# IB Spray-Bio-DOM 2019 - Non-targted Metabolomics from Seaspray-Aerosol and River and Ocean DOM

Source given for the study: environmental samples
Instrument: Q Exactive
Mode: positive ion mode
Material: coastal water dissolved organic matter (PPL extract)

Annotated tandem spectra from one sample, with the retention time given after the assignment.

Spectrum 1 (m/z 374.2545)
79.0546; 4% C6H7+
81.0702; 6% C6H9+
83.0857; 4% C6H11+
85.0286; 14% C4H5O2+
93.0701; 8% C7H9+
95.0857; 6% C7H11+
97.0650; 7% C6H9O+
101.0600; 3% C5H9O2+
107.0857; 10% C8H11+
109.1013; 5% C8H13+
113.0963; 3% C7H13O+
127.1120; 4% C8H15O+
130.0865; 3% C6H12NO2+
135.1170; 32% C10H15+
144.1021; 5% C7H14NO2+
149.1328; 3% C11H17+
153.1277; 15% C10H17O+
171.1382; 10% C10H19O2+
205.0694; 4%
297.1701; 16% C16H25O5+
313.1990; 8%
374.2546; 100% C19H36NO6+ precursor
Lipid: CAR 12:1;O2 (C19H35NO6, [M+H]+). RT = 342 s

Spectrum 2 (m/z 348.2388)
97.1014; 7% C7H13+
107.0858; 3%
125.0964; 9% C8H13O+
229.1441; 100% C12H21O4+
348.2383; 25% C17H34NO6+ precursor
Best ion formula, uncertain: C17H34NO6+. Another ion of the same compound would help confirm this. Confidence 0.69. RT = 329 s

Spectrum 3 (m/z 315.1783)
163.0729; 100%
177.0887; 18%
187.1120; 2%
207.0987; 5%
209.1150; 8% C10H18NaO3+
233.1176; 3%
239.1251; 12% C11H20NaO4+
255.1132; 2%
Likely formula C14H28O6 ([M+Na]+, ion C14H28NaO6+). Another ion of the same compound would help confirm this. Confidence 0.92. RT = 345 s

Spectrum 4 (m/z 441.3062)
75.0445; 62% C3H7O2+
84.0811; 10%
85.0654; 9% C5H9O+
87.0443; 17% C4H7O2+
89.0600; 55% C4H9O2+
97.0650; 21% C6H9O+
99.0443; 8% C5H7O2+
99.0807; 28% C6H11O+
101.0601; 17% C5H9O2+
103.0756; 37% C5H11O2+
109.0653; 9% C7H9O+
113.0599; 28% C6H9O2+
115.0757; 78% C6H11O2+
117.0548; 47% C5H9O3+
117.0913; 45% C6H13O2+
131.0706; 22% C6H11O3+
133.0862; 100%
147.1019; 17% C7H15O3+
173.1179; 38% C9H17O3+
175.1335; 9% C9H19O3+
191.1279; 31% C9H19O4+
249.1700; 10% C12H25O5+
Likely formula C21H44O9 ([M+H]+, ion C21H45O9+). Confidence 0.97. RT = 350 s

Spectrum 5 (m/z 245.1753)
79.0545; 3% C6H7+
81.0701; 7% C6H9+
83.0858; 9% C6H11+
86.0966; 4%
93.0700; 10% C7H9+
95.0857; 9% C7H11+
107.0857; 41% C8H11+
109.1014; 13% C8H13+
121.1014; 19% C9H13+
123.1170; 2% C9H15+
125.0599; 7% C7H9O2+
125.0963; 3% C8H13O+
135.1170; 8% C10H15+
139.0755; 11%
153.0912; 18%
163.1484; 100% C12H19+
167.1070; 3% C10H15O2+
173.1328; 6%
191.1433; 26% C13H19O+
209.1540; 63% C13H21O2+
227.1646; 29% C13H23O3+
245.1750; 10% C13H25O4+ precursor
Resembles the [M+H]+ spectrum of 3-hydroxylauric acid (CCCCCCCCCC(O)CC(=O)O, m/z 217.1798); the precursor differs by +CO. So [M+H]+ of C13H24O4. Treat the relationship as a lead only. RT = 290 s

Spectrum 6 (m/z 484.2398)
83.0495; 5% C5H7O+
87.0444; 5% C4H7O2+
99.0442; 6% C5H7O2+
103.0394; 2%
111.0443; 9% C6H7O2+
117.0549; 100% C5H9O3+
135.0656; 2%
155.0705; 4% C8H11O3+
161.0812; 6% C7H13O4+
245.1022; 5% C11H17O6+
289.1294; 3%
338.1508; 4%
341.1138; 2%
347.1248; 6%
392.1614; 5%
452.1845; 3%
466.1985; 29%
467.2143; 3%
Likely formula C20H34O12 ([M+NH4]+, ion C20H38NO12+). Class: Carboxylic acids and derivatives. Confidence 0.96. RT = 310 s

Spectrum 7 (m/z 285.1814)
83.0606; 12% C4H7N2+
83.0857; 3%
84.0446; 31% C4H6NO+
97.1013; 10% C7H13+
98.0602; 2%
116.0707; 5% C5H10NO2+
125.0963; 18% C8H13O+
142.0501; 5% C6H8NO3+
142.1229; 10% C8H16NO+
143.0817; 32% C6H11N2O2+
144.0657; 100% C6H10NO3+
159.0766; 2%
161.0923; 10% C6H13N2O3+
268.1547; 3%
285.1808; 5% C14H25N2O4+ precursor
Likely formula C14H24N2O4 ([M+H]+, ion C14H25N2O4+). Class: Carboxylic acids and derivatives. Confidence 0.82. RT = 365 s.
Possible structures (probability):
- CCCCCC=CC(=O)NC(CCC(N)=O)C(=O)OC as [M+H]+ (in silico) 15%
- CCCCCC(O)CC(=O)NC(CCC(N)=O)C(=O)OC as [M+H-H2O]+ (in silico) 5%
- not listed 80%

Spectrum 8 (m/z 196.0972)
83.0494; 6% C5H7O+
94.0653; 8% C6H8N+
96.0446; 20% C5H6NO+
98.9844; 16%
101.0600; 16% C5H9O2+
108.0810; 8% C7H10N+
109.1014; 6% C8H13+
113.9640; 14%
114.1280; 6%
115.0757; 100% C6H11O2+
122.0604; 28% C7H8NO+
122.1050; 7%
131.9746; 7%
136.0759; 53% C8H10NO+
150.0909; 13% C9H12NO+
154.0864; 10% C8H12NO2+
154.1229; 13%
164.0709; 50% C9H10NO2+
168.1019; 7% C9H14NO2+
178.0482; 9%
178.0854; 12%
196.0974; 37% C10H14NO3+ precursor
Ion formula C10H14NO3+; adduct and structure open. Confidence 0.96. RT = 304 s

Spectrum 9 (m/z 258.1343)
81.0703; 5% C6H9+
90.0552; 5% C3H8NO2+
100.0759; 4% C5H10NO+
101.0600; 9% C5H9O2+
109.0651; 5% C7H9O+
112.0760; 7% C6H10NO+
129.0549; 7% C6H9O3+
130.0865; 7% C6H12NO2+
135.1170; 4% C10H15+
137.0601; 5% C8H9O2+
138.0915; 6% C8H12NO+
140.0708; 7% C7H10NO2+
163.1122; 4% C11H15O+
166.0863; 17% C9H12NO2+
180.1382; 4% C11H18NO+
184.0973; 10% C9H14NO3+
194.0807; 5% C10H12NO3+
198.1128; 24% C10H16NO3+
198.1491; 5%
212.1646; 8%
226.1080; 100% C11H16NO4+
240.1586; 6%
Ion formula C12H20NO5+; adduct and structure open. Confidence 0.99. RT = 300 s

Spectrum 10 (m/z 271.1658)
83.0606; 10% C4H7N2+
83.0857; 4% C6H11+
84.0446; 34% C4H6NO+
97.1013; 16% C7H13+
101.0711; 16% C4H9N2O+
107.0857; 3%
125.0963; 26% C8H13O+
129.0660; 28% C5H9N2O2+
130.0501; 100% C5H8NO3+
142.1229; 12% C8H16NO+
147.0766; 36% C5H11N2O3+
193.0863; 2%
254.1391; 5% C13H20NO4+
271.1665; 9% C13H23N2O4+ precursor
Likely formula C13H22N2O4 ([M+H]+, ion C13H23N2O4+). Confidence 0.92. RT = 312 s

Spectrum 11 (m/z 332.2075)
77.0059; 5%
83.0858; 19% C6H11+
85.0287; 60% C4H5O2+
93.0702; 4% C7H9+
94.0324; 6%
95.0857; 4% C7H11+
99.0443; 48% C5H7O2+
101.0598; 3%
111.0807; 21% C7H11O+
121.0651; 4% C8H9O+
129.0913; 5% C7H13O2+
139.0757; 14% C8H11O2+
144.1023; 7% C7H14NO2+
157.0864; 34% C8H13O3+
175.0969; 75% C8H15O4+
189.1126; 10% C9H17O4+
241.1071; 3%
259.1183; 27% C12H19O6+
273.1336; 5% C13H21O6+
279.1243; 2%
297.1350; 4%
332.2096; 100% C16H30NO6+ precursor
Lipid: CAR 9:1;O2 (C16H29NO6, [M+H]+). Only the carbons, unsaturation and extra oxygens of the chain are known. RT = 289 s

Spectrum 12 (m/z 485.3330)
81.0702; 22% C6H9+
83.0494; 100% C5H7O+
84.0811; 5%
85.0286; 5% C4H5O2+
85.0650; 9% C5H9O+
87.0443; 24% C4H7O2+
89.0599; 23% C4H9O2+
93.0700; 5% C7H9+
99.0443; 12% C5H7O2+
101.0600; 16% C5H9O2+
109.0651; 8% C7H9O+
111.0806; 5% C7H11O+
115.0757; 8% C6H11O2+
117.0911; 12% C6H13O2+
127.0756; 58% C7H11O2+
129.0913; 19% C7H13O2+
133.0861; 6%
141.0913; 25% C8H13O2+
159.1021; 11% C8H15O3+
177.1128; 8% C8H17O4+
217.1440; 4% C11H21O4+
485.3273; 5% C23H49O10+ precursor
Likely formula C23H48O10 ([M+H]+, ion C23H49O10+). Class: Organooxygen compounds. Confidence 0.92. RT = 368 s

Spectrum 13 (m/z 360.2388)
100.0759; 4% C5H10NO+
115.0756; 37% C6H11O2+
137.0963; 9% C9H13O+
236.1651; 8%
268.1916; 2%
286.2018; 4% C15H28NO4+
300.2176; 100% C16H30NO4+
314.2346; 3%
360.2398; 71% C18H34NO6+ precursor
Likely formula C18H33NO6 ([M+H]+, ion C18H34NO6+). Confidence 0.81. RT = 363 s

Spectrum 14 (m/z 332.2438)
81.0701; 3% C6H9+
84.0810; 6% C5H10N+
100.0758; 6% C5H10NO+
101.0599; 2%
107.0857; 2% C8H11+
109.1014; 4% C8H13+
112.0758; 12% C6H10NO+
115.0755; 46% C6H11O2+
133.1013; 3%
144.1021; 11% C7H14NO2+
151.1120; 7% C10H15O+
237.1123; 2%
250.1806; 12% C15H24NO2+
265.1084; 2%
268.2281; 2%
272.0918; 4%
282.2070; 5% C16H28NO3+
283.1178; 2%
288.2331; 2%
297.1346; 2%
314.2337; 36% C17H32NO4+
332.2450; 100% C17H34NO5+ precursor
Likely formula C17H33NO5 ([M+H]+, ion C17H34NO5+). Confidence 0.99. RT = 359 s

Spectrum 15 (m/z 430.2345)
83.0859; 3%
89.0599; 4%
103.0755; 2%
117.0549; 4% C5H9O3+
126.0917; 5% C7H12NO+
133.0861; 2%
255.1135; 20% C15H15N2O2+
256.0976; 3%
273.1242; 17% C15H17N2O3+
287.1397; 100% C16H19N2O3+
288.1235; 6% C16H18NO4+
412.2249; 2%
430.2343; 18% C23H32N3O5+ precursor
Ion formula C23H32N3O5+; adduct and structure open. Confidence 1.00. RT = 315 s

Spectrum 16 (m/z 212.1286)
98.9844; 2%
110.0603; 3%
124.0760; 4%
124.1124; 2%
136.0760; 14% C8H10NO+
138.0914; 3%
152.1073; 100% C9H14NO+
166.1229; 6% C10H16NO+
180.1022; 69% C10H14NO2+
194.1174; 6% C11H16NO2+
212.1287; 11% C11H18NO3+ precursor
Ion formula C11H18NO3+; adduct and structure open. Confidence 1.00. RT = 308 s

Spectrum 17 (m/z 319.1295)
101.0600; 3% C5H9O2+
124.0760; 3% C7H10NO+
136.0396; 3% C7H6NO2+
138.0915; 10% C8H12NO+
154.0502; 3% C7H8NO3+
163.0731; 16%
164.0345; 4% C8H6NO3+
176.0530; 5%
181.0838; 5%
182.0451; 19% C8H8NO4+
225.1100; 8%
229.1342; 43% C14H17N2O+
255.1139; 8% C15H15N2O2+
257.1290; 47% C15H17N2O2+
273.1243; 12% C15H17N2O3+
283.1088; 11% C16H15N2O3+
284.0924; 22% C16H14NO4+
287.1401; 3%
291.1344; 4% C15H19N2O4+
301.1192; 36% C16H17N2O4+
301.1529; 5%
319.1296; 100% C16H19N2O5+ precursor
Ion formula C16H19N2O5+; adduct and structure open. Confidence 0.98. RT = 292 s

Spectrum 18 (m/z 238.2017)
89.0600; 27% C4H9O2+
95.0858; 4%
97.1014; 8% C7H13+
101.0599; 6% C5H9O2+
103.0756; 6% C5H11O2+
107.0705; 16% C4H11O3+
115.1120; 100% C7H15O+
119.0857; 4% C9H11+
147.1018; 5%
150.0902; 4%
159.1384; 6% C9H19O2+
160.1216; 4%
164.0693; 4%
178.0860; 23%
178.1208; 8%
192.1369; 5%
197.1172; 10%
206.0278; 4%
206.0803; 4%
206.1173; 10%
220.1355; 9%
221.1753; 53% C11H25O4+
Likely formula C11H24O4 ([M+NH4]+, ion C11H28NO4+). Class: Organooxygen compounds. Confidence 0.95. RT = 370 s.
Possible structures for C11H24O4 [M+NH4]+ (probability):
- 2-[2-(1-butoxypropan-2-yloxy)ethoxy]ethanol, CCCCOCC(C)OCCOCCO 12%
- CCCCOCCCOCCOCCO (in silico) 5%
- not listed 83%

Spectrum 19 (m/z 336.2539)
81.0702; 9% C6H9+
83.0858; 8% C6H11+
95.0856; 8% C7H11+
109.1014; 11% C8H13+
135.1171; 9% C10H15+
145.1014; 12% C11H13+
147.1170; 11% C11H15+
149.1327; 8% C11H17+
159.1171; 10% C12H15+
161.1330; 9% C12H17+
173.1329; 9% C13H17+
191.1069; 9% C12H15O2+
205.1225; 10% C13H17O2+
219.1384; 13% C14H19O2+
255.2113; 69% C19H27+
273.2219; 10% C19H29O+
283.2061; 21% C20H27O+
301.2168; 90% C20H29O2+
304.1903; 7%
318.1720; 7%
318.2073; 12%
336.2543; 100% C20H34NO3+ precursor
Ion formula C20H34NO3+; adduct and structure open. Confidence 1.00. RT = 360 s

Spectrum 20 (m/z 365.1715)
136.0760; 5% C8H10NO+
140.0709; 5% C7H10NO2+
150.0554; 14% C8H8NO2+
152.0709; 3%
164.0710; 29% C9H10NO2+
182.0816; 14% C9H12NO3+
196.0973; 7% C10H14NO3+
210.0919; 2%
227.1206; 3%
229.0980; 10% C13H13N2O2+
243.1136; 9% C14H15N2O2+
255.1136; 20% C15H15N2O2+
271.1084; 29% C15H15N2O3+
273.1241; 59% C15H17N2O3+
283.1084; 27% C16H15N2O3+
301.1190; 100% C16H17N2O4+
333.1452; 71% C17H21N2O5+
Likely formula C18H24N2O6 ([M+H]+, ion C18H25N2O6+). Confidence 0.95. RT = 312 s

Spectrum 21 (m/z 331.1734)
81.0702; 2% C6H9+
95.0856; 1% C7H11+
100.0758; 1%
101.0599; 3% C5H9O2+
109.0650; 2% C7H9O+
112.0759; 4%
113.0792; 2%
115.0756; 11% C6H11O2+
116.0789; 6%
130.0865; 4%
131.0908; 2%
140.0708; 4%
141.0745; 2%
149.0964; 2% C10H13O+
203.1068; 2% C13H15O2+
245.1543; 1%
263.1645; 2%
267.1789; 6%
273.1678; 10% C12H26NaO5+
299.1374; 2%
313.1471; 2%
331.1735; 100% C14H28NaO7+ precursor
Likely formula C14H28O7 ([M+Na]+, ion C14H28NaO7+). Another ion of the same compound would help confirm this. Confidence 0.92. RT = 364 s

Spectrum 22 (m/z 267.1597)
99.0443; 30%
105.0702; 31% C8H9+
107.0858; 31% C8H11+
119.0859; 45% C9H11+
133.1014; 42%
147.0809; 38% C10H11O+
161.0965; 54% C11H13O+
175.1122; 49% C12H15O+
189.0915; 44% C12H13O2+
189.1275; 44% C13H17O+
191.1070; 30% C12H15O2+
203.1071; 36% C13H15O2+
203.1434; 68% C14H19O+
207.1010; 40% C12H15O3+
207.1378; 31% C13H19O2+
209.1177; 60% C12H17O3+
221.1174; 47% C13H17O3+
221.1532; 40% C14H21O2+
231.1386; 59% C15H19O2+
249.1130; 36%
249.1493; 100% C15H21O3+
267.1611; 54% C15H23O4+ precursor
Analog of parthenolide (C=C1C(=O)OC2C1CCC(C)=CCCC1(C)OC21); mass difference +18.0106, +H2O. That gives C15H23O4+. Treat the relationship as a lead only. RT = 325 s

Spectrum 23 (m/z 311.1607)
84.0811; 5% C5H10N+
107.0494; 10% C7H7O+
134.0967; 100% C9H12N+
146.0967; 9% C10H12N+
173.0955; 4%
174.0918; 6% C11H12NO+
187.1119; 4% C13H15O+
188.0709; 11%
192.1023; 79% C11H14NO2+
209.1298; 7% C11H17N2O2+
211.1446; 22% C11H19N2O2+
221.1296; 10% C12H17N2O2+
233.1186; 4%
247.1323; 4%
251.1385; 4%
253.1552; 44% C13H21N2O3+
265.1560; 13% C14H21N2O3+
269.1501; 16% C13H21N2O4+
275.1288; 4%
279.1341; 8% C14H19N2O4+
293.1483; 7%
311.1589; 12% C15H23N2O5+ precursor
Best ion formula, uncertain: C15H23N2O5+. Confidence 0.61. RT = 310 s

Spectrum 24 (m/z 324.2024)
87.0444; 2%
97.0650; 3%
99.0443; 2%
99.0807; 2%
101.0600; 13% C5H9O2+
113.0600; 100% C6H9O2+
115.0757; 12% C6H11O2+
117.0548; 7% C5H9O3+
129.0914; 2%
131.0706; 27% C6H11O3+
145.0863; 6% C7H13O3+
161.0817; 2%
264.1240; 2%
282.0795; 2%
292.1185; 2%
292.1535; 2%
306.1351; 3%
306.1716; 3%
306.2059; 4%
Likely formula C14H26O7 ([M+NH4]+, ion C14H30NO7+). Confidence 0.93. RT = 318 s

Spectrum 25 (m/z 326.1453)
87.0443; 3%
99.0443; 5% C5H7O2+
101.0600; 6% C5H9O2+
103.0392; 12% C4H7O3+
115.0756; 4% C6H11O2+
117.0549; 22% C5H9O3+
129.0549; 100% C6H9O3+
131.0707; 4%
159.0657; 2%
219.0868; 23% C9H15O6+
248.0929; 2%
249.0947; 2%
294.0985; 2%
294.1352; 2%
308.1534; 2%
309.1175; 4%
Likely formula C12H20O9 ([M+NH4]+, ion C12H24NO9+). Confidence 0.99. RT = 299 s.
Possible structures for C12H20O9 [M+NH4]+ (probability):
- methyl 2-[2,3-bis(2-methoxy-2-oxoethoxy)propoxy]acetate, COC(=O)COCC(COCC(=O)OC)OCC(=O)OC 31%
- 2,3-bis(acetyloxymethoxy)propoxymethyl acetate, CC(=O)OCOCC(COCOC(C)=O)OCOC(C)=O 6%
- 2,3-bis(2-hydroxypropanoyloxy)propyl 2-hydroxypropanoate, CC(O)C(=O)OCC(COC(=O)C(C)O)OC(=O)C(C)O 4%
- not listed 59%
